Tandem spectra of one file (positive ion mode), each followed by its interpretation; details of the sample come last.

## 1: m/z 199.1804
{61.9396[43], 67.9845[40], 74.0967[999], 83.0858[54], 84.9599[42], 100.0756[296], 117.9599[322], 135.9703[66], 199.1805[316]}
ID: Ion C11H23N2O+, likely [M+H]+ of C11H22N2O; structure open. Class: Organic carbonic acids and derivatives. Observed at 323 s.
Peak assignments: 199.1805 = C11H23N2O+ (precursor); 100.0756 = C5H10NO+ (C6H13N lost); 83.0858 = C6H11+; 74.0967 = C4H12N+
Possible structures for C11H22N2O [M+H]+ (probability): 3-cyclohexyl-1,1-diethylurea, CCN(CC)C(=O)NC1CCCCC1 (0.35); something else (0.65)

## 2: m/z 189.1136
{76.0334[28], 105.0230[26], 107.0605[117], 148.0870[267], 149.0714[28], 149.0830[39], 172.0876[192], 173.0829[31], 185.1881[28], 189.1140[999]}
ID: Ion formula C10H13N4+; adduct and structure open. Observed at 536 s.
Peak assignments: 189.1140 = C10H13N4+ (precursor); 173.0829 = C9H9N4+ (CH4 lost); 172.0876 = C10H10N3+ (NH3 lost); 149.0830 = C7H9N4+ (C3H4 lost); 148.0870 = C8H10N3+ (C2H3N lost); 107.0605 = C6H7N2+ (C4H6N2 lost)

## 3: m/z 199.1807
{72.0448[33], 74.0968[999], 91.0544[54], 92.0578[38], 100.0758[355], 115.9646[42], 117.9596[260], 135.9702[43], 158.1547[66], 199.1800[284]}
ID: Ion C11H23N2O+, likely [M+H]+ of C11H22N2O; structure open. Class: Organic carbonic acids and derivatives. Observed at 540 s.
Peak assignments: 199.1800 = C11H23N2O+ (precursor); 158.1547 = C9H20NO+ (C2H3N lost); 100.0758 = C5H10NO+ (C6H13N lost); 91.0544 = C7H7+; 74.0968 = C4H12N+
Possible structures for C11H22N2O [M+H]+ (probability): 3-cyclohexyl-1,1-diethylurea, CCN(CC)C(=O)NC1CCCCC1 (0.38); something else (0.62)

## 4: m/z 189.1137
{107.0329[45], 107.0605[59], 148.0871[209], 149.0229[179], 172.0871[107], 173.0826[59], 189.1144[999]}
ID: Ion formula C10H13N4+; adduct and structure open. Observed at 566 s.
Peak assignments: 189.1144 = C10H13N4+ (precursor); 173.0826 = C9H9N4+ (CH4 lost); 172.0871 = C10H10N3+ (NH3 lost); 148.0871 = C8H10N3+ (C2H3N lost); 107.0605 = C6H7N2+ (C4H6N2 lost)

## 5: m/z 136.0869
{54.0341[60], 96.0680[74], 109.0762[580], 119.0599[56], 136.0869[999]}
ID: Ion C7H10N3+, likely [M+H]+ of C7H9N3; structure open. Observed at 671 s.
Peak assignments: 136.0869 = C7H10N3+ (precursor); 119.0599 = C7H7N2+ (NH3 lost); 109.0762 = C6H9N2+ (HCN lost); 54.0341 = C3H4N+ (C4H6N2 lost)
Possible structures for C7H9N3 [M+H]+ (probability): 6,7-dihydro-5H-cyclopenta[d]pyrimidin-4-amine, Nc1ncnc2c1CCC2 (0.22); something else (0.78)

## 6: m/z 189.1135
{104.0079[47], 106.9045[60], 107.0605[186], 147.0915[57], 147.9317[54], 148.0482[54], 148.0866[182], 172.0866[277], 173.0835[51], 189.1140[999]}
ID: Ion formula C10H13N4+; adduct and structure open. May be an in-source fragment. Observed at 701 s.
Peak assignments: 189.1140 = C10H13N4+ (precursor); 172.0866 = C10H10N3+ (NH3 lost); 148.0866 = C8H10N3+ (C2H3N lost); 147.0915 = C9H11N2+ (CH2N2 lost); 107.0605 = C6H7N2+ (C4H6N2 lost)

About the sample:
Instrument: Q Exactive
Run type: blank
Project: ABX 3D Mouse Plates 22-28
